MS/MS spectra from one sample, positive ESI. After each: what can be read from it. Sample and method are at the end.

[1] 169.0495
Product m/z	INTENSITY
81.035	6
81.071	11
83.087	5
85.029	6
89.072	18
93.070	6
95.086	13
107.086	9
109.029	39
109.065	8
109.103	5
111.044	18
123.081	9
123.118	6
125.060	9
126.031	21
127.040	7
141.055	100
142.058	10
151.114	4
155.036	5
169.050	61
Ion C8H9O4+, likely [M+H]+ of C8H8O4; structure open. Observed at 3 s.
Candidates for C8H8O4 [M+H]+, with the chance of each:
  2,6-Dimethoxyquinone, COC1=CC(=O)C=C(OC)C1=O, p=16%
  2,5-Dimethoxy-1,4-benzoquinone, COC1=CC(=O)C(OC)=CC1=O, p=13%
  3,5-dimethoxycyclohexa-3,5-diene-1,2-dione, COC1=CC(=O)C(=O)C(OC)=C1, p=4%
  4,5-dimethoxycyclohexa-3,5-diene-1,2-dione, COC1=CC(=O)C(=O)C=C1OC, p=3%
  other, p=64%

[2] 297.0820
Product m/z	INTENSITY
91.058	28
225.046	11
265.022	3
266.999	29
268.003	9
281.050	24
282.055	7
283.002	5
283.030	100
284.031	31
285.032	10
No confident match or formula. Observed at 13 s.

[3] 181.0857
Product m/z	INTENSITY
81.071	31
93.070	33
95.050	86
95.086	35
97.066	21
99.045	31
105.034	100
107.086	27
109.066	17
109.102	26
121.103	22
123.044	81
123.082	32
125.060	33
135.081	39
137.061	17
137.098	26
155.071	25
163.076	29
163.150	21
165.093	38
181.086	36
Peaks explained: 135.081 C9H11O+, 123.044 C7H7O2+, 105.034 C7H5O+, 95.050 C6H7O+. Composition C10H13O3+; not identified further. Observed at 20 s.

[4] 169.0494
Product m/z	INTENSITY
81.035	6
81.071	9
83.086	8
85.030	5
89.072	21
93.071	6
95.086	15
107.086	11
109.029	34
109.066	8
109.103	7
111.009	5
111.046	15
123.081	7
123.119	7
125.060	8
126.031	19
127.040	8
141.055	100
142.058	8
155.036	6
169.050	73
Ion C8H9O4+, likely [M+H]+ of C8H8O4; structure open. Observed at 31 s.
Candidates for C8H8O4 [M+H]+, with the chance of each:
  2,6-Dimethoxyquinone, COC1=CC(=O)C=C(OC)C1=O, p=16%
  2,5-Dimethoxy-1,4-benzoquinone, COC1=CC(=O)C(OC)=CC1=O, p=13%
  3,5-dimethoxycyclohexa-3,5-diene-1,2-dione, COC1=CC(=O)C(=O)C(OC)=C1, p=4%
  4,5-dimethoxycyclohexa-3,5-diene-1,2-dione, COC1=CC(=O)C(=O)C=C1OC, p=3%
  other, p=64%

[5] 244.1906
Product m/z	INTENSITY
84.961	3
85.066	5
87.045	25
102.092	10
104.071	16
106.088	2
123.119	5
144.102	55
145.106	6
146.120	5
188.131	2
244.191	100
Fragments: 144.102 C7H14NO2+, 87.045 C4H7O2+. Ion C13H26NO3+, likely [M+H]+ of C13H25NO3; structure open. Likely class: Piperidines. Observed at 34 s.
Candidates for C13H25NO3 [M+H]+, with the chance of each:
  CC(=O)OCCN1C(C)(C)CC(O)CC1(C)C (in silico), p=13%
  CC1(C)CC(O)CC(C)(C)N1CCCC(=O)O, p=6%
  other, p=81%

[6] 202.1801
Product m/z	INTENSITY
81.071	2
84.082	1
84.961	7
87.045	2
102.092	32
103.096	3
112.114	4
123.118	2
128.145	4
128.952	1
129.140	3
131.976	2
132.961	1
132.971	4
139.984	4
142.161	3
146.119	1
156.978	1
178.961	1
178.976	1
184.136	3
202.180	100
Composition C11H24NO2+; not identified further. Observed at 34 s.

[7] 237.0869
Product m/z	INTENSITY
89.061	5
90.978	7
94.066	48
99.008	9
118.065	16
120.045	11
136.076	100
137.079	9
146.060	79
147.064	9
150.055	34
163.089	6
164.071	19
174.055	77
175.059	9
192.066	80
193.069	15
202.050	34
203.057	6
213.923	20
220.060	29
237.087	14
Putatively Formylkynurenine (C11H12N2O4, [M+H]+): C(N)(CC(=O)c1ccccc1NC=O)C(=O)O. (Organooxygen compounds). Observed at 36 s.

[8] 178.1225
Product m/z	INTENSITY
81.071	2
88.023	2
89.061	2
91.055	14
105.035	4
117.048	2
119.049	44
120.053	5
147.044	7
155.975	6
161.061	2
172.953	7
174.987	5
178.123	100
Composition C11H16NO+; not identified further. Observed at 40 s.

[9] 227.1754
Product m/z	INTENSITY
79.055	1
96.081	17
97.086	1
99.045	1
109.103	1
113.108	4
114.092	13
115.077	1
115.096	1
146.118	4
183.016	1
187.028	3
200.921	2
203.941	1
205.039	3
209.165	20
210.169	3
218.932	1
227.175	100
Composition C12H23N2O2+; not identified further. Observed at 59 s.

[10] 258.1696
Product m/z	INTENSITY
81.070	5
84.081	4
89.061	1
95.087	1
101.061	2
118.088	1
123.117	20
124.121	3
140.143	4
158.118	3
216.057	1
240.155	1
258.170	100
Ion C13H24NO4+, likely [M+NH4]+ of C13H20O4; structure open. Observed at 63 s.

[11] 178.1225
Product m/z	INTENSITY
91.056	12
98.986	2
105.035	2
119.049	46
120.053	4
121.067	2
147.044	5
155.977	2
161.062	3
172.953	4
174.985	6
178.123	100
Composition C11H16NO+; not identified further. Observed at 63 s.

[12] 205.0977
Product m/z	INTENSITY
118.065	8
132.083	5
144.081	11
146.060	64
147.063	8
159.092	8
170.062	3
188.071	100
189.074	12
Peaks explained: 188.071 C11H10NO2+, 146.060 C9H8NO+. Putatively Tryptophan (C11H12N2O2, [M+H]+): NC(Cc1c[nH]c2ccccc12)C(=O)O Ambiguous: O=C(O)CNCc1c[nH]c2ccccc12 fits too. Belongs to Organoheterocyclic compounds > Indoles and derivatives. Observed at 65 s.

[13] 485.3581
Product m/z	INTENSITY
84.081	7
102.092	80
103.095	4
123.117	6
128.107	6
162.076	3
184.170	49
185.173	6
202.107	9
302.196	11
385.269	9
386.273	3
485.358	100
Peaks explained: 184.170 C11H22NO+, 102.092 C5H12NO+. Ion C26H49N2O6+, likely [M+H]+ of C26H48N2O6; structure open. Likely class: Piperidines. Observed at 69 s.
Candidates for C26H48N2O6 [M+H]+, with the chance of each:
  CC1(C)CC(OC(=O)CCC(=O)OC2CC(C)(C)N(CCO)C(C)(C)C2)CC(C)(C)N1CCO, p=49%
  CCON1C(C)(C)CC(OC(=O)CCC(=O)OC2CC(C)(C)N(OCC)C(C)(C)C2)CC1(C)C, p=5%
  other, p=46%

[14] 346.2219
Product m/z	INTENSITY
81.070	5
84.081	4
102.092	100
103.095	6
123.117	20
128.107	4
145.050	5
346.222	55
Assigned ions: 102.092 C5H12NO+, 81.070 C6H9+. Ion C17H32NO6+, likely [M+H]+ of C17H31NO6; structure open. Observed at 71 s.
Candidates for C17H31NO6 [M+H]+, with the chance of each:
  CC1(C)CC(OC(=O)CCC(=O)OCCO)CC(C)(C)N1CCO (in silico), p=16%
  CC1(C)CC(OCCOC(=O)CCC(=O)O)CC(C)(C)N1CCO (in silico), p=5%
  other, p=79%

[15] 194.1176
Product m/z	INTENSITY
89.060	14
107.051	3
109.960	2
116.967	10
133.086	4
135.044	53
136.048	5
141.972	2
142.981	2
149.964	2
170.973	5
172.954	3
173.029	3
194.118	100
Composition C11H16NO2+; not identified further. Observed at 74 s.

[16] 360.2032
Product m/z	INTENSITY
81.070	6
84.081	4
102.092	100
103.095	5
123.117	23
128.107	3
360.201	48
Ion C17H30NO7+, likely [M+H]+ of C17H29NO7; structure open. Observed at 80 s.
Candidates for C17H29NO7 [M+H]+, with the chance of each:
  CC1(C)CC(OC(=O)CC(CC(=O)O)C(=O)O)CC(C)(C)N1CCO (in silico), p=13%
  other, p=87%

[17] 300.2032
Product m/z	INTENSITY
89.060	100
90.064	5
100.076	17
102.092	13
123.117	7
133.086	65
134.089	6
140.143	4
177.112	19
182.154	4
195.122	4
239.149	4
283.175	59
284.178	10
Best structure, with high confidence: Hexaethylene glycol, OCCOCCOCCOCCOCCOCCO (C12H26O7, [M+NH4]+). Likely class: Organooxygen compounds. Observed at 98 s.
Candidates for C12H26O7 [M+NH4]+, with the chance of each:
  Hexaethylene glycol, OCCOCCOCCOCCOCCOCCO, p=92%
  other, p=8%

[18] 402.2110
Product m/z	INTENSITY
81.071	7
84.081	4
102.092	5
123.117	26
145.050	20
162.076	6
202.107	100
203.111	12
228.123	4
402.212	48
Main product ions: 202.107 C9H16NO4+, 162.076 C6H12NO4+, 145.050 C6H9O4+, 102.092 C5H12NO+, 84.081 C5H10N+, 81.071 C6H9+. Ion C19H32NO8+, likely [M+H]+ of C19H31NO8; structure open. Likely class: Carboxylic acids and derivatives. Observed at 106 s.
Candidates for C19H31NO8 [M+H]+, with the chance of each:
  CC1(C)CC(OC(=O)CCC(=O)O)CC(C)(C)N1CCOC(=O)CCC(=O)O (in silico), p=22%
  other, p=78%

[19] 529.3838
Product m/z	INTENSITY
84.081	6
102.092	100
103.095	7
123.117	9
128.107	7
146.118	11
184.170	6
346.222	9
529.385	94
Peaks explained: 346.222 C17H32NO6+, 146.118 C7H16NO2+, 128.107 C7H14NO+, 102.092 C5H12NO+. Ion C28H53N2O7+, likely [M+H]+ of C28H52N2O7; structure open. Observed at 111 s.

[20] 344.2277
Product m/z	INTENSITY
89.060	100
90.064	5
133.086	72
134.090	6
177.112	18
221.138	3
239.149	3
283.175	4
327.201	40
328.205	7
Peaks explained: 327.201 C14H31O8+, 177.112 C8H17O4+, 133.086 C6H13O3+, 89.060 C4H9O2+. Best structure, with high confidence: heptaethylene glycol, OCCOCCOCCOCCOCCOCCOCCO (C14H30O8, [M+NH4]+). Likely class: Organooxygen compounds. Observed at 111 s.
Candidates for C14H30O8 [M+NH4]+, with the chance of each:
  heptaethylene glycol, OCCOCCOCCOCCOCCOCCOCCO, p=96%
  other, p=4%

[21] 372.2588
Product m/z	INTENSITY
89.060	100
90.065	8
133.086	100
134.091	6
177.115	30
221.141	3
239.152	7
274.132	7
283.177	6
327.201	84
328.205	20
Assigned ions: 327.201 C14H31O8+, 283.177 C12H27O7+, 133.086 C6H13O3+, 89.060 C4H9O2+. Composition C16H38NO8+; not identified further. Likely class: Organooxygen compounds. Observed at 112 s.

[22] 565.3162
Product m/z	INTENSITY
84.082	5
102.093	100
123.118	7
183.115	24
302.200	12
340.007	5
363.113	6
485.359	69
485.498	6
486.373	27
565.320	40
Unassigned. Observed at 117 s.

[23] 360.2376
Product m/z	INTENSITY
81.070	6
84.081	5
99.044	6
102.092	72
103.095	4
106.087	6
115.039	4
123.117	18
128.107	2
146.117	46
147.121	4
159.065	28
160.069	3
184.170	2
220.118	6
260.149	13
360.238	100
Ion C18H34NO6+, likely [M+H]+ of C18H33NO6; structure open. Observed at 123 s.
Candidates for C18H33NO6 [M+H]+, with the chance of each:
  COC(=O)CCC(=O)OC1CC(C)(C)N(OCC(C)(C)O)C(C)(C)C1, p=4%
  CC(C)(O)CON1C(C)(C)CC(OC(=O)CCCC(=O)O)CC1(C)C, p=3%
  CC1(C)CC(O)CC(C)(C)N1CCOCCOC(=O)CCCC(=O)O (in silico), p=3%
  other, p=90%

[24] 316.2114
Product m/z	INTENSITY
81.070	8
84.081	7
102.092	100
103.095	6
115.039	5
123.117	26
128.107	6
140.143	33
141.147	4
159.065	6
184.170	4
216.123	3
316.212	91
Ion C16H30NO5+, likely [M+H]+ of C16H29NO5; structure open. Likely class: Fatty Acyls. Observed at 126 s.
Candidates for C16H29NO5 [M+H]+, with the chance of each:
  COC(=O)CCC(=O)OCCN1C(C)(C)CC(O)CC1(C)C, p=50%
  C=C(CC(=O)OC)OOCCN1C(C)(C)CC(O)CC1(C)C, p=6%
  other, p=44%

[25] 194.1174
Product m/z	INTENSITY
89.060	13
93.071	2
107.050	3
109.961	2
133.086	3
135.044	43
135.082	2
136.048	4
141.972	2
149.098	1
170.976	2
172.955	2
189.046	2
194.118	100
Main product ions: 135.044 C8H7O2+, 107.050 C7H7O+. Composition C11H16NO2+; not identified further. Observed at 126 s.

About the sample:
Listed for the study as a whole: Homo sapiens, environmental samples
MS platform: Orbitrap (Q-Exactive)
Preparation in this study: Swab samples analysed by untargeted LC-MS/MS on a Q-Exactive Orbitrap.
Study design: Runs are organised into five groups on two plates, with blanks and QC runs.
Material: swab
MassIVE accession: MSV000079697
